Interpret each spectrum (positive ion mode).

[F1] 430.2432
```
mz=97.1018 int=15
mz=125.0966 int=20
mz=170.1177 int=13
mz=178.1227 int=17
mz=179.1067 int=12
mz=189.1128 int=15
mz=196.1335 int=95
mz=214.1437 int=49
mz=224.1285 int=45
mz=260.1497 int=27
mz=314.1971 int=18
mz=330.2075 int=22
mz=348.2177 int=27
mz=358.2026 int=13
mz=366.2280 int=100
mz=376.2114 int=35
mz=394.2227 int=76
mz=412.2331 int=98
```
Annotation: Ion C21H36NO8+, likely [M+H]+ of C21H35NO8; structure open. (p = 0.82). Observed at 362 s.
Peak assignments: 97.1018: C7H13+ | 125.0966: C8H13O+ | 170.1177: C9H16NO2+ | 178.1227: C11H16NO+ | 179.1067: C11H15O2+ | 189.1128: C9H17O4+ | 196.1335: C11H18NO2+ | 214.1437: C11H20NO3+ | 224.1285: C12H18NO3+ | 260.1497: C12H22NO5+ | 314.1971: C16H28NO5+ | 330.2075: C20H28NO3+ | 348.2177: C20H30NO4+ (CH6O4 lost) | 358.2026: C21H28NO4+ (H8O4 lost) | 366.2280: C20H32NO5+ (CH2O2 + H2O lost) | 394.2227: C21H32NO6+ (2 H2O lost) | 412.2331: C21H34NO7+ (H2O lost)

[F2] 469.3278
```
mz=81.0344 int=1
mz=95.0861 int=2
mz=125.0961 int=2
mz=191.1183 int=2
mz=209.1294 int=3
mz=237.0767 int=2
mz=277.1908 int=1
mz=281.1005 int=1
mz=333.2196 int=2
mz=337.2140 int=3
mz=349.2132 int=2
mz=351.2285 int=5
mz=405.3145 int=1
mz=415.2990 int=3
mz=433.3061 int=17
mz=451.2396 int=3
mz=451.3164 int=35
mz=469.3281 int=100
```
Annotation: Ion formula probably C25H45N2O6+. (p = 0.73). Observed at 372 s.
Peak assignments: 95.0861: C7H11+ | 125.0961: C8H13O+ | 191.1183: C11H15N2O+ | 209.1294: C11H17N2O2+ | 237.0767: C12H13O5+ | 337.2140: C18H29N2O4+ | 351.2285: C19H31N2O4+ | 405.3145: C24H41N2O3+ (CH2O2 + H2O lost) | 415.2990: C25H39N2O3+ (3 H2O lost) | 433.3061: C25H41N2O4+ (2 H2O lost) | 451.3164: C25H43N2O5+ (H2O lost) | 469.3281: C25H45N2O6+ (precursor)

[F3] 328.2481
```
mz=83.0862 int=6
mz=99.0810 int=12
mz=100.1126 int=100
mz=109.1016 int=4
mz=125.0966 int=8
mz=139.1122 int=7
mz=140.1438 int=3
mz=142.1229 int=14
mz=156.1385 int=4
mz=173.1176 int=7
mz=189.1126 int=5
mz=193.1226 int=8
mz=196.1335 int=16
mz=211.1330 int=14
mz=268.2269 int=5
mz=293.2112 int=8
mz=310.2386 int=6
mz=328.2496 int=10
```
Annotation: The ion is C18H34NO4+. (p = 0.97). Observed at 373 s.
Peak assignments: 83.0862: C6H11+ | 99.0810: C6H11O+ | 100.1126: C6H14N+ | 109.1016: C8H13+ | 125.0966: C8H13O+ | 139.1122: C9H15O+ | 142.1229: C8H16NO+ | 173.1176: C9H17O3+ | 189.1126: C9H17O4+ | 196.1335: C11H18NO2+ | 211.1330: C12H19O3+ | 268.2269: C16H30NO2+ (C2H4O2 lost) | 293.2112: C18H29O3+ (H2O + NH3 lost) | 310.2386: C18H32NO3+ (H2O lost) | 328.2496: C18H34NO4+ (precursor)

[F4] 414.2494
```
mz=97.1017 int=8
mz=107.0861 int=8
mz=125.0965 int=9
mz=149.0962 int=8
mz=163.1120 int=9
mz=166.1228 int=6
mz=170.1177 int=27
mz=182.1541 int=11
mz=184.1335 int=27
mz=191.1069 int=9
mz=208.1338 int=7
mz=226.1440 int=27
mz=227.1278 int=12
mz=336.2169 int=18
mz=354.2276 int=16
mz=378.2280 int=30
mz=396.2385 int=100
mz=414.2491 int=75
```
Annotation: Formula only (level 4): C21H35NO7, [M+H]+. Observed at 376 s.
Peak assignments: 97.1017: C7H13+ | 107.0861: C8H11+ | 125.0965: C8H13O+ | 149.0962: C10H13O+ | 163.1120: C11H15O+ | 166.1228: C10H16NO+ | 170.1177: C9H16NO2+ | 182.1541: C11H20NO+ | 184.1335: C10H18NO2+ | 191.1069: C12H15O2+ | 208.1338: C12H18NO2+ | 226.1440: C12H20NO3+ | 227.1278: C12H19O4+ | 336.2169: C19H30NO4+ (C2H6O3 lost) | 354.2276: C19H32NO5+ (C2H4O2 lost) | 378.2280: C21H32NO5+ (2 H2O lost) | 396.2385: C21H34NO6+ (H2O lost) | 414.2491: C21H36NO7+ (precursor)

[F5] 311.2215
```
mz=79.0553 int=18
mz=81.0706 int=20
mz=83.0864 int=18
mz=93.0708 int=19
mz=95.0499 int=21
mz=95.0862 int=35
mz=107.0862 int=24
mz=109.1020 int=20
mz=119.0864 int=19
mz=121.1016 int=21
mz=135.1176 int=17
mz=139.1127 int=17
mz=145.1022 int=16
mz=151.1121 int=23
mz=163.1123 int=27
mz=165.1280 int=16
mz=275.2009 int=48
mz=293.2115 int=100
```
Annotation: The ion is C18H31O4+. Class: Fatty Acyls. (p = 1.00). Observed at 380 s.
Peak assignments: 79.0553: C6H7+ | 81.0706: C6H9+ | 83.0864: C6H11+ | 93.0708: C7H9+ | 95.0499: C6H7O+ | 95.0862: C7H11+ | 107.0862: C8H11+ | 109.1020: C8H13+ | 119.0864: C9H11+ | 121.1016: C9H13+ | 135.1176: C10H15+ | 139.1127: C9H15O+ | 145.1022: C11H13+ | 151.1121: C10H15O+ | 163.1123: C11H15O+ | 165.1280: C11H17O+ | 275.2009: C18H27O2+ (2 H2O lost) | 293.2115: C18H29O3+ (H2O lost)

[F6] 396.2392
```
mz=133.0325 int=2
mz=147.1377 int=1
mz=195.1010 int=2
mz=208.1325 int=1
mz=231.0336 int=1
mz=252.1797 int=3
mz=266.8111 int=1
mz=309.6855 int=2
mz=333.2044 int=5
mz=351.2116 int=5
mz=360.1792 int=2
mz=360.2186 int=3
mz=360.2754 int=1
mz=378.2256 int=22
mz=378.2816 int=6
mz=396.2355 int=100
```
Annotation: No annotation. Observed at 385 s.

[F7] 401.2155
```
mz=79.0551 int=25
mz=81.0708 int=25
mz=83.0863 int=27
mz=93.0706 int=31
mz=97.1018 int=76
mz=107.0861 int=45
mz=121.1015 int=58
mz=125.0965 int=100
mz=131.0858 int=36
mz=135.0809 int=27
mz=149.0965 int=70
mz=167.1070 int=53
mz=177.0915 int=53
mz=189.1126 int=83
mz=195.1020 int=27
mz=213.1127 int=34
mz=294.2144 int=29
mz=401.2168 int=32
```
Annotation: Ion C20H33O8+, likely [M+H]+ of C20H32O8; structure open. (p = 0.91). Observed at 389 s.
Peak assignments: 79.0551: C6H7+ | 81.0708: C6H9+ | 83.0863: C6H11+ | 93.0706: C7H9+ | 97.1018: C7H13+ | 107.0861: C8H11+ | 121.1015: C9H13+ | 125.0965: C8H13O+ | 131.0858: C10H11+ | 135.0809: C9H11O+ | 149.0965: C10H13O+ | 167.1070: C10H15O2+ | 177.0915: C11H13O2+ | 189.1126: C9H17O4+ | 195.1020: C11H15O3+ | 213.1127: C11H17O4+ | 401.2168: C20H33O8+ (precursor)

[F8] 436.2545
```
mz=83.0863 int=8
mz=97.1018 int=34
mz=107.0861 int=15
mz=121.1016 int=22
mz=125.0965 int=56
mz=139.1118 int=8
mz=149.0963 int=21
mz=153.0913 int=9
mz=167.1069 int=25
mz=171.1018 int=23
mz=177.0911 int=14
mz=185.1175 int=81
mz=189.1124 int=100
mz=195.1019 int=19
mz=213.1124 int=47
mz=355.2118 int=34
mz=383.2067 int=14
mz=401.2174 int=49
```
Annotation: Ion C20H38NO9+, likely [M+NH4]+ of C20H34O9; structure open. (p = 0.96). Observed at 392 s.
Peak assignments: 83.0863: C6H11+ | 97.1018: C7H13+ | 107.0861: C8H11+ | 121.1016: C9H13+ | 125.0965: C8H13O+ | 139.1118: C9H15O+ | 149.0963: C10H13O+ | 153.0913: C9H13O2+ | 167.1069: C10H15O2+ | 171.1018: C9H15O3+ | 177.0911: C11H13O2+ | 185.1175: C10H17O3+ | 189.1124: C9H17O4+ | 195.1019: C11H15O3+ | 213.1124: C11H17O4+ | 355.2118: C19H31O6+ (CH7NO3 lost) | 383.2067: C20H31O7+ (2 H2O + NH3 lost) | 401.2174: C20H33O8+ (H2O + NH3 lost)

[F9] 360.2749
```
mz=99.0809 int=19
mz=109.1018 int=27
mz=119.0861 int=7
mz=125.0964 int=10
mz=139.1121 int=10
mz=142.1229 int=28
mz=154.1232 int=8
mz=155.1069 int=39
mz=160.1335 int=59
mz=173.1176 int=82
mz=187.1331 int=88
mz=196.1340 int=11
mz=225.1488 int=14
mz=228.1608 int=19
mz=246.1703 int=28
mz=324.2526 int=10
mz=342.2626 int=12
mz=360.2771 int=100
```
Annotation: Ion C19H38NO5+, likely [M+H]+ of C19H37NO5; structure open. Class: Fatty Acyls. (p = 0.87). Observed at 396 s.
Peak assignments: 99.0809: C6H11O+ | 109.1018: C8H13+ | 119.0861: C9H11+ | 125.0964: C8H13O+ | 139.1121: C9H15O+ | 142.1229: C8H16NO+ | 154.1232: C9H16NO+ | 155.1069: C9H15O2+ | 160.1335: C8H18NO2+ | 173.1176: C9H17O3+ | 187.1331: C10H19O3+ | 196.1340: C11H18NO2+ | 228.1608: C12H22NO3+ | 246.1703: C12H24NO4+ | 360.2771: C19H38NO5+ (precursor)

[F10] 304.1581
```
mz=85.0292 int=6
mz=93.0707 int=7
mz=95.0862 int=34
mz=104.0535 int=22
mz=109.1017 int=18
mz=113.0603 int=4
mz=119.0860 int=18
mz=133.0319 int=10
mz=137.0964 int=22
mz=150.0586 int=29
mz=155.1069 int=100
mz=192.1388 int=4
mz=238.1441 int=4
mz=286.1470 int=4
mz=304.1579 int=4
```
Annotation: Ion C14H26NO4S+, likely [M+H]+ of C14H25NO4S; structure open. Class: Carboxylic acids and derivatives. (p = 0.99). Observed at 402 s.
Chance of each structure for C14H25NO4S [M+H]+: CCCCCC(=O)CCC(=O)NC(CCSC)C(=O)O (in silico) 11% | CSCCC(NC(=O)CCC(=O)CCC(C)C)C(=O)O (in silico) 6% | not listed 83%
Peak assignments: 85.0292: C4H5O2+ | 93.0707: C7H9+ | 95.0862: C7H11+ | 104.0535: C4H10NS+ | 109.1017: C8H13+ | 119.0860: C9H11+ | 133.0319: C5H9O2S+ | 137.0964: C9H13O+ | 150.0586: C5H12NO2S+ | 155.1069: C9H15O2+ | 286.1470: C14H24NO3S+ (H2O lost) | 304.1579: C14H26NO4S+ (precursor)

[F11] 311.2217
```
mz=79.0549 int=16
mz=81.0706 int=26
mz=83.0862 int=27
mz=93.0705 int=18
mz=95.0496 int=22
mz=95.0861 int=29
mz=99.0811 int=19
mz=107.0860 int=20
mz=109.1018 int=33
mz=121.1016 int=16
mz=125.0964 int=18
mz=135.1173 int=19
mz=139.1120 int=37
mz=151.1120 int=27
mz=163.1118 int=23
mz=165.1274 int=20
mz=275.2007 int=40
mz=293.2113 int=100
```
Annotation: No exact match. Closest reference: FA 18:2;O ([M+H]+ 297.2424), shifted by +13.9793 (+O -H2). That gives C18H30O4 ([M+H]+). Treat the relationship as a lead only. Observed at 402 s.
Peak assignments: 79.0549: C6H7+ | 81.0706: C6H9+ | 83.0862: C6H11+ | 93.0705: C7H9+ | 95.0496: C6H7O+ | 95.0861: C7H11+ | 99.0811: C6H11O+ | 107.0860: C8H11+ | 109.1018: C8H13+ | 121.1016: C9H13+ | 135.1173: C10H15+ | 139.1120: C9H15O+ | 151.1120: C10H15O+ | 163.1118: C11H15O+ | 165.1274: C11H17O+ | 275.2007: C18H27O2+ (2 H2O lost) | 293.2113: C18H29O3+ (H2O lost)

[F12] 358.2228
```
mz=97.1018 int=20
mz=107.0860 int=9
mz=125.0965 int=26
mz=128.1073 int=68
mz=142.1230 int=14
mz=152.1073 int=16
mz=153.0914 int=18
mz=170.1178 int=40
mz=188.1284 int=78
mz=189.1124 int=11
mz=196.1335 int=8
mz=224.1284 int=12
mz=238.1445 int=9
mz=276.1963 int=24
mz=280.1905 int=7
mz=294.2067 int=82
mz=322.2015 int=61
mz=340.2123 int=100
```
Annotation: The ion is C18H32NO6+. (p = 0.99). Observed at 404 s.
Peak assignments: 97.1018: C7H13+ | 107.0860: C8H11+ | 125.0965: C8H13O+ | 128.1073: C7H14NO+ | 142.1230: C8H16NO+ | 152.1073: C9H14NO+ | 153.0914: C9H13O2+ | 170.1178: C9H16NO2+ | 188.1284: C9H18NO3+ | 189.1124: C9H17O4+ | 196.1335: C11H18NO2+ | 224.1284: C12H18NO3+ | 238.1445: C13H20NO3+ | 276.1963: C17H26NO2+ (CH6O4 lost) | 280.1905: C16H26NO3+ (C2H6O3 lost) | 294.2067: C17H28NO3+ (CH2O2 + H2O lost) | 322.2015: C18H28NO4+ (2 H2O lost) | 340.2123: C18H30NO5+ (H2O lost)

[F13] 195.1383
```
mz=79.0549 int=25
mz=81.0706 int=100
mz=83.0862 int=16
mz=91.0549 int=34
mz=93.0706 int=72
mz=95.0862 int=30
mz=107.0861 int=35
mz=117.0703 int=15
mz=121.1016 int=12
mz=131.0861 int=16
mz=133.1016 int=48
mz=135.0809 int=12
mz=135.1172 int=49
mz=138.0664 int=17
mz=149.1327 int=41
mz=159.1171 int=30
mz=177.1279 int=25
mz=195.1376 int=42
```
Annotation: The ion is C12H19O2+. (p = 1.00). Observed at 404 s.
Peak assignments: 79.0549: C6H7+ | 81.0706: C6H9+ | 83.0862: C6H11+ | 91.0549: C7H7+ | 93.0706: C7H9+ | 95.0862: C7H11+ | 107.0861: C8H11+ (C4H8O2 lost) | 117.0703: C9H9+ (C3H10O2 lost) | 121.1016: C9H13+ (C3H6O2 lost) | 131.0861: C10H11+ (C2H8O2 lost) | 133.1016: C10H13+ (C2H6O2 lost) | 135.0809: C9H11O+ (C3H8O lost) | 135.1172: C10H15+ (C2H4O2 lost) | 149.1327: C11H17+ (CH2O2 lost) | 159.1171: C12H15+ (2 H2O lost) | 177.1279: C12H17O+ (H2O lost) | 195.1376: C12H19O2+ (precursor)

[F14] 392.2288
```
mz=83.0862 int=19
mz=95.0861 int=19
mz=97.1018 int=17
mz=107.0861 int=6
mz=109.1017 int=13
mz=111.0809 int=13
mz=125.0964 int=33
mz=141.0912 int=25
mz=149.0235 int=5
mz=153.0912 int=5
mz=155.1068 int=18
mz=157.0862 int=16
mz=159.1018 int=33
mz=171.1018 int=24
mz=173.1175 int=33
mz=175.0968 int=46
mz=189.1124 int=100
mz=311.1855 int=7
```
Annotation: Ion C18H34NO8+, likely [M+NH4]+ of C18H30O8; structure open. (p = 0.97). Observed at 405 s.
Chance of each structure for C18H30O8 [M+NH4]+: O=C(O)CCCCCCCC(=O)OCOC(=O)CCCCCCC(=O)O (in silico) 22% | 9-(8-carboxyoctanoylperoxy)-9-oxononanoic acid, O=C(O)CCCCCCCC(=O)OOC(=O)CCCCCCCC(=O)O 6% | not listed 72%
Peak assignments: 83.0862: C6H11+ | 95.0861: C7H11+ | 97.1018: C7H13+ | 107.0861: C8H11+ | 109.1017: C8H13+ | 111.0809: C7H11O+ | 125.0964: C8H13O+ | 141.0912: C8H13O2+ | 149.0235: C8H5O3+ | 153.0912: C9H13O2+ | 155.1068: C9H15O2+ | 157.0862: C8H13O3+ | 159.1018: C8H15O3+ | 171.1018: C9H15O3+ | 173.1175: C9H17O3+ | 175.0968: C8H15O4+ | 189.1124: C9H17O4+ | 311.1855: C17H27O5+ (CH7NO3 lost)

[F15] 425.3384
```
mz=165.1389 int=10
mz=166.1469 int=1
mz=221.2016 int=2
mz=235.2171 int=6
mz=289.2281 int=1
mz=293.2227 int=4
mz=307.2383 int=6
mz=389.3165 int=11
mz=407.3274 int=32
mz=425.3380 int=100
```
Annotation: Ion C24H45N2O4+, likely [M+H]+ of C24H44N2O4; structure open. (p = 0.73). Observed at 416 s.
Peak assignments: 165.1389: C10H17N2+ | 221.2016: C14H25N2+ | 235.2171: C15H27N2+ | 293.2227: C17H29N2O2+ | 307.2383: C18H31N2O2+ | 389.3165: C24H41N2O2+ (2 H2O lost) | 407.3274: C24H43N2O3+ (H2O lost) | 425.3380: C24H45N2O4+ (precursor)

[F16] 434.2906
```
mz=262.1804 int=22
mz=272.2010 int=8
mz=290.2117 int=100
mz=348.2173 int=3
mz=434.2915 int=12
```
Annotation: The ion is C25H40NO5+. (p = 0.92). Observed at 417 s.
Peak assignments: 262.1804: C16H24NO2+ | 272.2010: C18H26NO+ | 290.2117: C18H28NO2+ | 434.2915: C25H40NO5+ (precursor)

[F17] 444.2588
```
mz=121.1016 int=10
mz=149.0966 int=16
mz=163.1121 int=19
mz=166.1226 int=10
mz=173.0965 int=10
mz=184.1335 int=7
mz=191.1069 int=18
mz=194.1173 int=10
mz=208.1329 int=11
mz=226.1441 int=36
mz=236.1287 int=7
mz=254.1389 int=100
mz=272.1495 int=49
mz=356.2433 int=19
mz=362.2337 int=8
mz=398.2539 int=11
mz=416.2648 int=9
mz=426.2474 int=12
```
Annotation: Ion C22H38NO8+, likely [M+H]+ of C22H37NO8; structure open. (p = 0.75). Observed at 419 s.
Peak assignments: 121.1016: C9H13+ | 149.0966: C10H13O+ | 163.1121: C11H15O+ | 166.1226: C10H16NO+ | 173.0965: C12H13O+ | 184.1335: C10H18NO2+ | 191.1069: C12H15O2+ | 194.1173: C11H16NO2+ | 226.1441: C12H20NO3+ | 236.1287: C13H18NO3+ | 254.1389: C13H20NO4+ | 272.1495: C13H22NO5+ | 356.2433: C19H34NO5+ (C3H4O3 lost) | 362.2337: C21H32NO4+ (CH6O4 lost) | 398.2539: C21H36NO6+ (CH2O2 lost) | 416.2648: C21H38NO7+ (CO lost)

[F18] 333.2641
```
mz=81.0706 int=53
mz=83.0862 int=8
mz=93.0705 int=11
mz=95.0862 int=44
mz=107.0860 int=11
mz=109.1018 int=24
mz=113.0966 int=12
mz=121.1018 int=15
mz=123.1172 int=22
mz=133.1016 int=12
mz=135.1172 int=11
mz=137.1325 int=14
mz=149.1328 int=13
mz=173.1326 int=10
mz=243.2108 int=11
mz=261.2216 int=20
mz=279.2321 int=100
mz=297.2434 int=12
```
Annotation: Ion C18H37O5+, likely [M+H]+ of C18H36O5; structure open. Class: Fatty Acyls. (p = 0.99). Observed at 422 s.
Peak assignments: 81.0706: C6H9+ | 83.0862: C6H11+ | 93.0705: C7H9+ | 95.0862: C7H11+ | 107.0860: C8H11+ | 109.1018: C8H13+ | 113.0966: C7H13O+ | 121.1018: C9H13+ | 123.1172: C9H15+ | 133.1016: C10H13+ | 135.1172: C10H15+ | 137.1325: C10H17+ | 149.1328: C11H17+ | 173.1326: C13H17+ | 243.2108: C18H27+ (H10O5 lost) | 261.2216: C18H29O+ (H8O4 lost) | 279.2321: C18H31O2+ (3 H2O lost) | 297.2434: C18H33O3+ (2 H2O lost)

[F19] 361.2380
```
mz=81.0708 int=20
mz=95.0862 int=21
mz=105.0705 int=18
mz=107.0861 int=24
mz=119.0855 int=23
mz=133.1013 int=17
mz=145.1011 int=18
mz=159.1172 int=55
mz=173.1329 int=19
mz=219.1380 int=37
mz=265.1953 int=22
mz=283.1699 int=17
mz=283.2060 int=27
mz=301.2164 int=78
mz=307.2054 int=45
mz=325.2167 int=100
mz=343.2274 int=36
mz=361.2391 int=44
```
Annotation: The ion is C22H33O4+. (p = 0.99). Observed at 424 s.
Peak assignments: 81.0708: C6H9+ | 95.0862: C7H11+ | 105.0705: C8H9+ | 107.0861: C8H11+ | 119.0855: C9H11+ | 133.1013: C10H13+ | 145.1011: C11H13+ | 159.1172: C12H15+ | 173.1329: C13H17+ | 219.1380: C14H19O2+ | 265.1953: C20H25+ (C2H8O4 lost) | 283.1699: C19H23O2+ (C3H10O2 lost) | 283.2060: C20H27O+ (C2H6O3 lost) | 301.2164: C20H29O2+ (C2H4O2 lost) | 307.2054: C22H27O+ (3 H2O lost) | 325.2167: C22H29O2+ (2 H2O lost) | 343.2274: C22H31O3+ (H2O lost) | 361.2391: C22H33O4+ (precursor)

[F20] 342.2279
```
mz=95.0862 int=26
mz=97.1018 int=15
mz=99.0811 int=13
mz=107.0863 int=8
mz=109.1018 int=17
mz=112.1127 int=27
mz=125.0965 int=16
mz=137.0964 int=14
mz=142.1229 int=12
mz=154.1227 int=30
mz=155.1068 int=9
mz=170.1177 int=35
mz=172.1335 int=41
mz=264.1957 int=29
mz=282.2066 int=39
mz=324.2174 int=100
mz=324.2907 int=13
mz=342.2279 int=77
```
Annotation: The ion is C18H32NO5+. (p = 0.96). Observed at 427 s.
Peak assignments: 95.0862: C7H11+ | 97.1018: C7H13+ | 99.0811: C6H11O+ | 107.0863: C8H11+ | 109.1018: C8H13+ | 112.1127: C7H14N+ | 125.0965: C8H13O+ | 137.0964: C9H13O+ | 142.1229: C8H16NO+ | 154.1227: C9H16NO+ | 155.1068: C9H15O2+ | 170.1177: C9H16NO2+ | 172.1335: C9H18NO2+ | 264.1957: C16H26NO2+ (C2H6O3 lost) | 282.2066: C16H28NO3+ (C2H4O2 lost) | 324.2174: C18H30NO4+ (H2O lost) | 342.2279: C18H32NO5+ (precursor)

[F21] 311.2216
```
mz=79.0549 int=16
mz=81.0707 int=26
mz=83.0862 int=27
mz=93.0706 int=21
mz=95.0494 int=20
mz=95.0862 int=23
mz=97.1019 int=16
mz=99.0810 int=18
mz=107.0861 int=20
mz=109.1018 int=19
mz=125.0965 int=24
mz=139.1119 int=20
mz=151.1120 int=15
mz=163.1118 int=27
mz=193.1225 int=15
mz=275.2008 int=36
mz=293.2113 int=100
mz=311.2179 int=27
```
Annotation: The ion is C18H31O4+. (p = 1.00). Observed at 429 s.
Peak assignments: 79.0549: C6H7+ | 81.0707: C6H9+ | 83.0862: C6H11+ | 93.0706: C7H9+ | 95.0494: C6H7O+ | 95.0862: C7H11+ | 97.1019: C7H13+ | 99.0810: C6H11O+ | 107.0861: C8H11+ | 109.1018: C8H13+ | 125.0965: C8H13O+ | 139.1119: C9H15O+ | 151.1120: C10H15O+ | 163.1118: C11H15O+ | 193.1225: C12H17O2+ | 275.2008: C18H27O2+ (2 H2O lost) | 293.2113: C18H29O3+ (H2O lost)

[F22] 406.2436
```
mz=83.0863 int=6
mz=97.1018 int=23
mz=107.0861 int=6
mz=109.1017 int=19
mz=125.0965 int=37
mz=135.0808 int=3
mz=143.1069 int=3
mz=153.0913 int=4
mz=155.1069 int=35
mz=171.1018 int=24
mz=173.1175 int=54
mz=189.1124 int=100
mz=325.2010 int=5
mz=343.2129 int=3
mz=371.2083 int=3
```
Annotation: Ion C19H36NO8+, likely [M+NH4]+ of C19H32O8; structure open. Class: Fatty Acyls. (p = 0.97). Observed at 430 s.
Chance of each structure for C19H32O8 [M+NH4]+: 9-(8-carboxyoctanoyloxymethoxy)-9-oxononanoic acid, O=C(O)CCCCCCCC(=O)OCOC(=O)CCCCCCCC(=O)O 20% | O=C(O)CCCCCCCC(=O)OC(CCCCCCCC(=O)O)C(=O)O (in silico) 3% | not listed 77%
Peak assignments: 83.0863: C6H11+ | 97.1018: C7H13+ | 107.0861: C8H11+ | 109.1017: C8H13+ | 125.0965: C8H13O+ | 155.1069: C9H15O2+ | 171.1018: C9H15O3+ | 173.1175: C9H17O3+ | 189.1124: C9H17O4+ | 325.2010: C18H29O5+ (CH7NO3 lost)

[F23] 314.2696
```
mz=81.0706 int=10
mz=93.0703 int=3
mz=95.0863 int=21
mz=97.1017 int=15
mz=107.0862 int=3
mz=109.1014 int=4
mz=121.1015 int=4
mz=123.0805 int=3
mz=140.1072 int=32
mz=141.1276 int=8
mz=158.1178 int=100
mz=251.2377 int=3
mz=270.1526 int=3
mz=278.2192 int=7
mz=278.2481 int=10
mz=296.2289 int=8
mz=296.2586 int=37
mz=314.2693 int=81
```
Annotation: The ion is C18H36NO3+. (p = 0.99). Observed at 438 s.
Peak assignments: 81.0706: C6H9+ | 95.0863: C7H11+ | 97.1017: C7H13+ | 140.1072: C8H14NO+ | 141.1276: C9H17O+ | 158.1178: C8H16NO2+ | 278.2481: C18H32NO+ (2 H2O lost) | 296.2586: C18H34NO2+ (H2O lost) | 314.2693: C18H36NO3+ (precursor)

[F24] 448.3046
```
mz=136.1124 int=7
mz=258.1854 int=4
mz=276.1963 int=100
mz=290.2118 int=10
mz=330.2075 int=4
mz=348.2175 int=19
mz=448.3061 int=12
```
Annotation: The ion is C26H42NO5+. (p = 0.99). Observed at 443 s.
Peak assignments: 136.1124: C9H14N+ | 276.1963: C17H26NO2+ | 290.2118: C18H28NO2+ | 330.2075: C20H28NO3+ | 348.2175: C20H30NO4+ | 448.3061: C26H42NO5+ (precursor)

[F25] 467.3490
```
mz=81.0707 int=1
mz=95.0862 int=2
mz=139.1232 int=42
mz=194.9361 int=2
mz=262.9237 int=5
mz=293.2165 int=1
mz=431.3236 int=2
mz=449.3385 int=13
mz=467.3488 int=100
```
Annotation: Level 4: C26H46N2O5 | [M+H]+. Observed at 446 s.
Peak assignments: 95.0862: C7H11+ | 139.1232: C8H15N2+ | 449.3385: C26H45N2O4+ (H2O lost) | 467.3488: C26H47N2O5+ (precursor)

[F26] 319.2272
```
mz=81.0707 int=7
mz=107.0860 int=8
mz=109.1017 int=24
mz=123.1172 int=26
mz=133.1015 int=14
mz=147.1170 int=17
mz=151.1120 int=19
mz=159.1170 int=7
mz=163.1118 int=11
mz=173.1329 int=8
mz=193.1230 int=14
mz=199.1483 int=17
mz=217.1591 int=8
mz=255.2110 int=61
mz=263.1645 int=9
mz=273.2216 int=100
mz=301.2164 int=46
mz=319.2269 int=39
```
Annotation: The ion is C20H31O3+. Class: Prenol lipids. (p = 1.00). Observed at 467 s.
Peak assignments: 81.0707: C6H9+ | 107.0860: C8H11+ | 109.1017: C8H13+ | 123.1172: C9H15+ | 133.1015: C10H13+ | 147.1170: C11H15+ | 151.1120: C10H15O+ | 159.1170: C12H15+ | 163.1118: C11H15O+ | 173.1329: C13H17+ | 193.1230: C12H17O2+ | 199.1483: C15H19+ | 217.1591: C15H21O+ | 255.2110: C19H27+ (CH2O2 + H2O lost) | 263.1645: C16H23O3+ (C4H8 lost) | 273.2216: C19H29O+ (CH2O2 lost) | 301.2164: C20H29O2+ (H2O lost) | 319.2269: C20H31O3+ (precursor)

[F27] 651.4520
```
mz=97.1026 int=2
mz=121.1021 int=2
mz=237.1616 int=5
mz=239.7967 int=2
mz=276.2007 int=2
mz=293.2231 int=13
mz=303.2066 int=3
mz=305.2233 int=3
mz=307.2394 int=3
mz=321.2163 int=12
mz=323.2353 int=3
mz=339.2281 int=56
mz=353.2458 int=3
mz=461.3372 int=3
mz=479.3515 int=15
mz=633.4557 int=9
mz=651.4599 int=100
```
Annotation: No annotation. Observed at 470 s.

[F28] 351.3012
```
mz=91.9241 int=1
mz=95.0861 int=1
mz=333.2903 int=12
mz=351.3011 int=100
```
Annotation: The ion is C21H39N2O2+. (p = 0.91). Observed at 480 s.
Chance of each structure for C21H38N2O2 [M+H]+: 1-(1-hydroxy-4,5-dihydroimidazol-2-yl)octadec-9-en-1-one, CCCCCCCCC=CCCCCCCCC(=O)C1=NCCN1O 6% | 2-heptadecyl-1H-imidazole-5-carboxylic acid, CCCCCCCCCCCCCCCCCc1ncc(C(=O)O)[nH]1 4% | not listed 90%
Peak assignments: 95.0861: C7H11+ | 333.2903: C21H37N2O+ (H2O lost) | 351.3011: C21H39N2O2+ (precursor)

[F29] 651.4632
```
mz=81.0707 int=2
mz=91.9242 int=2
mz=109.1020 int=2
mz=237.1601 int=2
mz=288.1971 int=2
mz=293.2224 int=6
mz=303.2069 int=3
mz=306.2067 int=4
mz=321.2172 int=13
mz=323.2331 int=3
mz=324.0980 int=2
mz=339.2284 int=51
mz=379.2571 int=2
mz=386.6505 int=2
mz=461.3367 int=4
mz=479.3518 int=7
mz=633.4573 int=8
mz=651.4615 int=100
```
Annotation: No confident match or formula. Observed at 482 s.

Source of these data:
Source: Mus musculus
Instrument: Q Exactive
Extract: methanol-water (4:1)
Time: day 75
Method: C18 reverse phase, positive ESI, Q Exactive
Material: feces
Treatment: iron-enriched diet (0.6% Fe)
Health: healthy
Project: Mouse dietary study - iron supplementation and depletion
